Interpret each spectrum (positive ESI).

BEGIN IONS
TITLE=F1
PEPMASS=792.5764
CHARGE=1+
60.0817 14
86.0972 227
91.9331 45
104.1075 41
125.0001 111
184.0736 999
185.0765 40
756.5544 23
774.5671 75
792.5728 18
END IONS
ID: Lipid PC 34:1;O2 (C42H82NO10P, [M+H]+); chains and positions are not fixed. Observed at 315 s.
Assigned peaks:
  m/z 792.5728 C42H83NO10P+ (precursor)
  m/z 774.5671 C42H81NO9P+ (loss of H2O)
  m/z 125.0001 C2H6O4P+
  m/z 104.1075 C5H14NO+
  m/z 86.0972 C5H12N+

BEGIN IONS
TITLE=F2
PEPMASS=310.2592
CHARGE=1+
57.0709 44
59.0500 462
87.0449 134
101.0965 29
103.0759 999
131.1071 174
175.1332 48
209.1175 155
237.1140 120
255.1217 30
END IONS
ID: Likely formula C15H32O5 ([M+NH4]+, ion C15H36NO5+). Class: Organooxygen compounds. Observed at 315 s.
Assigned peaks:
  m/z 131.1071 C7H15O2+
  m/z 103.0759 C5H11O2+
  m/z 87.0449 C4H7O2+
  m/z 59.0500 C3H7O+
  m/z 57.0709 C4H9+
Chance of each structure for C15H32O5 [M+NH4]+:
  CCCCOCCOCCOCOCCOCCCC (in silico), p=19%
  not listed, p=81%

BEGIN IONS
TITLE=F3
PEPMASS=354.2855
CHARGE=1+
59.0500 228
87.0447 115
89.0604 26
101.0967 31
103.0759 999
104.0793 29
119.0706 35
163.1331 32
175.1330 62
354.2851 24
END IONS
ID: Likely formula C17H36O6 ([M+NH4]+, ion C17H40NO6+). Class: Organooxygen compounds. Observed at 316 s.
Assigned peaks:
  m/z 354.2851 C17H40NO6+ (precursor)
  m/z 175.1330 C9H19O3+
  m/z 103.0759 C5H11O2+
  m/z 87.0447 C4H7O2+
  m/z 59.0500 C3H7O+
Chance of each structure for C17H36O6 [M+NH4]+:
  CCCCOCCOCCOCOCCOCCOCCCC, p=42%
  not listed, p=58%

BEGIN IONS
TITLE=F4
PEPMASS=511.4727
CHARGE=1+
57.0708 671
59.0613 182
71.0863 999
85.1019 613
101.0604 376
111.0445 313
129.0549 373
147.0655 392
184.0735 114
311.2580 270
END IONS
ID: The ion is C32H63O4+. Observed at 317 s.
Assigned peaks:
  m/z 311.2580 C19H35O3+
  m/z 147.0655 C6H11O4+
  m/z 129.0549 C6H9O3+
  m/z 111.0445 C6H7O2+
  m/z 101.0604 C5H9O2+
  m/z 85.1019 C6H13+
  m/z 71.0863 C5H11+
  m/z 57.0708 C4H9+

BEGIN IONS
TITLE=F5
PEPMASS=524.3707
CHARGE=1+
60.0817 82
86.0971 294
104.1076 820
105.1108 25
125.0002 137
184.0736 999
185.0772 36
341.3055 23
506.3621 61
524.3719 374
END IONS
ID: Lipid: LPC 18:0 (C26H54NO7P, [M+H]+). Observed at 319 s.
Assigned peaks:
  m/z 524.3719 C26H55NO7P+ (precursor)
  m/z 506.3621 C26H53NO6P+ (loss of H2O)
  m/z 125.0002 C2H6O4P+
  m/z 104.1076 C5H14NO+
  m/z 86.0971 C5H12N+
  m/z 60.0817 C3H10N+

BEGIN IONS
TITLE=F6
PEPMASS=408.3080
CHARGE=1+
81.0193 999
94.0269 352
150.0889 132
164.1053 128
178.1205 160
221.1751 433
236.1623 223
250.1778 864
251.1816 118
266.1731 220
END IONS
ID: No annotation. Observed at 319 s.

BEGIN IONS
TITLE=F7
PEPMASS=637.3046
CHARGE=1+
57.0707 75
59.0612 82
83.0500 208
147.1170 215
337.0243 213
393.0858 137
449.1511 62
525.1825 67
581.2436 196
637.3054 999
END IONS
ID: Not annotated. Observed at 320 s.

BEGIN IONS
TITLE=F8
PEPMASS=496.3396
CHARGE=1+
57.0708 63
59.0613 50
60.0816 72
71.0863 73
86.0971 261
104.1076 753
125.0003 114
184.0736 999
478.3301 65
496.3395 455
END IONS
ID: LPC 16:0, C24H50NO7P, [M+H]+; lysophosphatidylcholine by its class-specific fragments. Observed at 322 s.
Assigned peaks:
  m/z 496.3395 C24H51NO7P+ (precursor)
  m/z 478.3301 C24H49NO6P+ (loss of H2O)
  m/z 125.0003 C2H6O4P+
  m/z 104.1076 C5H14NO+
  m/z 86.0971 C5H12N+
  m/z 71.0863 C5H11+
  m/z 60.0816 C3H10N+
  m/z 57.0708 C4H9+

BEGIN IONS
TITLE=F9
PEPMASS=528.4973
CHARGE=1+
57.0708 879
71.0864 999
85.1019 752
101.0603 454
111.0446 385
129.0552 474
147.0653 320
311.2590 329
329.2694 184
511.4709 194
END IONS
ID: The ion is C32H66NO4+. Class: Fatty Acyls. Observed at 322 s.
Assigned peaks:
  m/z 511.4709 C32H63O4+ (loss of NH3)
  m/z 329.2694 C19H37O4+
  m/z 147.0653 C6H11O4+
  m/z 129.0552 C6H9O3+
  m/z 111.0446 C6H7O2+
  m/z 101.0603 C5H9O2+
  m/z 85.1019 C6H13+
  m/z 71.0864 C5H11+
  m/z 57.0708 C4H9+

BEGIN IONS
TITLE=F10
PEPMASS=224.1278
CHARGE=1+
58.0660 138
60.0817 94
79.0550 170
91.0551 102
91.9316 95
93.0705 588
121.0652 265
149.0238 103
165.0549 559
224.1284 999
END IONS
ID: The ion is C12H18NO3+. Observed at 324 s.
Assigned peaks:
  m/z 224.1284 C12H18NO3+ (precursor)
  m/z 165.0549 C9H9O3+ (loss of C3H9N)
  m/z 121.0652 C8H9O+
  m/z 93.0705 C7H9+
  m/z 91.0551 C7H7+
  m/z 79.0550 C6H7+
  m/z 60.0817 C3H10N+
  m/z 58.0660 C3H8N+
Chance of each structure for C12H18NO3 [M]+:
  tyrosine betaine, C[N+](C)(C)C(Cc1ccc(O)cc1)C(=O)O, p=10%
  C[N+](C)(C)CC(OC(=O)O)c1ccccc1 (in silico), p=5%
  not listed, p=85%

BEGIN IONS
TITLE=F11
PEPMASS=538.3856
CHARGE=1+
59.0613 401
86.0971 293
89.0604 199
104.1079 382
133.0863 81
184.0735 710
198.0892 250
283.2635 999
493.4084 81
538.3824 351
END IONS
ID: lysophosphatidylcholine; LPC 19:0; C27H56NO7P; [M+H]+. The spectrum gives chain length, not branching or attachment site. Observed at 324 s.
Assigned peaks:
  m/z 283.2635 C18H35O2+
  m/z 198.0892 C6H17NO4P+
  m/z 104.1079 C5H14NO+
  m/z 86.0971 C5H12N+

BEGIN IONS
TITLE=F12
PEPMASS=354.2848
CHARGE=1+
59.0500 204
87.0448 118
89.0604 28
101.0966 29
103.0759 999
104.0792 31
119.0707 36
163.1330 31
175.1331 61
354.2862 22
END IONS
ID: Likely formula C17H36O6 ([M+NH4]+, ion C17H40NO6+). Class: Organooxygen compounds. Observed at 324 s.
Assigned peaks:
  m/z 354.2862 C17H40NO6+ (precursor)
  m/z 175.1331 C9H19O3+
  m/z 103.0759 C5H11O2+
  m/z 87.0448 C4H7O2+
  m/z 59.0500 C3H7O+
Chance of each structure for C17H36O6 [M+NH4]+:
  CCCCOCCOCCOCOCCOCCOCCCC, p=42%
  not listed, p=58%

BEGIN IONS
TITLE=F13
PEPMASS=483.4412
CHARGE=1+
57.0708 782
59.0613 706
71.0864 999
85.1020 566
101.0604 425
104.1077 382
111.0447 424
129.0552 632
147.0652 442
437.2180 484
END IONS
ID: Likely formula C30H58O4 ([M+H]+, ion C30H59O4+). Observed at 325 s.
Assigned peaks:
  m/z 147.0652 C6H11O4+
  m/z 129.0552 C6H9O3+
  m/z 111.0447 C6H7O2+
  m/z 101.0604 C5H9O2+
  m/z 85.1020 C6H13+
  m/z 71.0864 C5H11+
  m/z 57.0708 C4H9+
Chance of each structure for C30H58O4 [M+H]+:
  bis(10-methylundecyl) hexanedioate, CC(C)CCCCCCCCCOC(=O)CCCCC(=O)OCCCCCCCCCC(C)C, p=24%
  didodecyl hexanedioate, CCCCCCCCCCCCOC(=O)CCCCC(=O)OCCCCCCCCCCCC, p=9%
  bis(2-ethyldecyl) hexanedioate, CCCCCCCCC(CC)COC(=O)CCCCC(=O)OCC(CC)CCCCCCCC, p=5%
  bis(2-butyloctyl) hexanedioate, CCCCCCC(CCCC)COC(=O)CCCCC(=O)OCC(CCCC)CCCCCC, p=4%
  not listed, p=58%

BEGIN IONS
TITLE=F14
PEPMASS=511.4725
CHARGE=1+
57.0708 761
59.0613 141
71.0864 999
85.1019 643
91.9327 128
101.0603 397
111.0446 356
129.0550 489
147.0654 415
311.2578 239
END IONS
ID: The ion is C32H63O4+. Class: Fatty Acyls. Observed at 326 s.
Assigned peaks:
  m/z 311.2578 C19H35O3+
  m/z 147.0654 C6H11O4+
  m/z 129.0550 C6H9O3+
  m/z 111.0446 C6H7O2+
  m/z 101.0603 C5H9O2+
  m/z 85.1019 C6H13+
  m/z 71.0864 C5H11+
  m/z 57.0708 C4H9+

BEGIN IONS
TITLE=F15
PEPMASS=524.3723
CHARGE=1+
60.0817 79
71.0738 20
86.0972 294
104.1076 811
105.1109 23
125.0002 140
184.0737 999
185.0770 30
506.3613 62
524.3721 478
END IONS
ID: [M+H]+ of LPC 18:0, C26H54NO7P (rule-based lipid annotation). Branching and the place of the chain on the backbone are not determined. Observed at 328 s.
Assigned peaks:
  m/z 524.3721 C26H55NO7P+ (precursor)
  m/z 506.3613 C26H53NO6P+ (loss of H2O)
  m/z 125.0002 C2H6O4P+
  m/z 104.1076 C5H14NO+
  m/z 86.0972 C5H12N+
  m/z 60.0817 C3H10N+

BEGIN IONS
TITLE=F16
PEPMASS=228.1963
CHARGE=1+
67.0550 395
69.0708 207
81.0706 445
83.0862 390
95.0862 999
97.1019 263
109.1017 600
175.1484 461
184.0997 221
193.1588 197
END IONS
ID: The ion is C13H26NO2+. Class: Fatty Acyls. Observed at 329 s.
Assigned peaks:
  m/z 193.1588 C13H21O+ (loss of H2O + NH3)
  m/z 175.1484 C13H19+ (loss of 2 H2O + NH3)
  m/z 109.1017 C8H13+
  m/z 97.1019 C7H13+
  m/z 95.0862 C7H11+
  m/z 83.0862 C6H11+
  m/z 81.0706 C6H9+
  m/z 69.0708 C5H9+
  m/z 67.0550 C5H7+

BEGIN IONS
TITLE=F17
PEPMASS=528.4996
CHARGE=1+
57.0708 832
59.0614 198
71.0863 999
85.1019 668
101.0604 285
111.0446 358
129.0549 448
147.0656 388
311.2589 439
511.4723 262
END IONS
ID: The ion is C32H66NO4+. Class: Fatty Acyls. Observed at 331 s.
Assigned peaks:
  m/z 511.4723 C32H63O4+ (loss of NH3)
  m/z 147.0656 C6H11O4+
  m/z 129.0549 C6H9O3+
  m/z 111.0446 C6H7O2+
  m/z 101.0604 C5H9O2+
  m/z 85.1019 C6H13+
  m/z 71.0863 C5H11+
  m/z 57.0708 C4H9+

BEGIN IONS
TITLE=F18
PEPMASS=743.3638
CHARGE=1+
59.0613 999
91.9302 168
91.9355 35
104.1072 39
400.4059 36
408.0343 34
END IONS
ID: No annotation. Observed at 333 s.

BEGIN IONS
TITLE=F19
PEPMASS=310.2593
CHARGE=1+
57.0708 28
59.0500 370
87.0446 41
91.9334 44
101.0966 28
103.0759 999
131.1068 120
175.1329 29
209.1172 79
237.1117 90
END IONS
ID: Likely formula C15H32O5 ([M+NH4]+, ion C15H36NO5+). Class: Organooxygen compounds. Observed at 333 s.
Assigned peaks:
  m/z 131.1068 C7H15O2+
  m/z 103.0759 C5H11O2+
  m/z 87.0446 C4H7O2+
  m/z 59.0500 C3H7O+
Chance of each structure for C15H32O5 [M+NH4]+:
  CCCCOCCOCCOCOCCOCCCC (in silico), p=19%
  not listed, p=81%

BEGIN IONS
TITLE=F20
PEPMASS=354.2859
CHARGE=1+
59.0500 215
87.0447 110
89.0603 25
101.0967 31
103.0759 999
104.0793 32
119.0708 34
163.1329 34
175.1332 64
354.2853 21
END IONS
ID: Likely formula C17H36O6 ([M+NH4]+, ion C17H40NO6+). Class: Organooxygen compounds. Observed at 334 s.
Assigned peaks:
  m/z 354.2853 C17H40NO6+ (precursor)
  m/z 175.1332 C9H19O3+
  m/z 103.0759 C5H11O2+
  m/z 87.0447 C4H7O2+
  m/z 59.0500 C3H7O+
Chance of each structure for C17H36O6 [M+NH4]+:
  CCCCOCCOCCOCOCCOCCOCCCC, p=42%
  not listed, p=58%

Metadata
Sample origin: Homo sapiens
Acquired on: Q-Exactive
Preparation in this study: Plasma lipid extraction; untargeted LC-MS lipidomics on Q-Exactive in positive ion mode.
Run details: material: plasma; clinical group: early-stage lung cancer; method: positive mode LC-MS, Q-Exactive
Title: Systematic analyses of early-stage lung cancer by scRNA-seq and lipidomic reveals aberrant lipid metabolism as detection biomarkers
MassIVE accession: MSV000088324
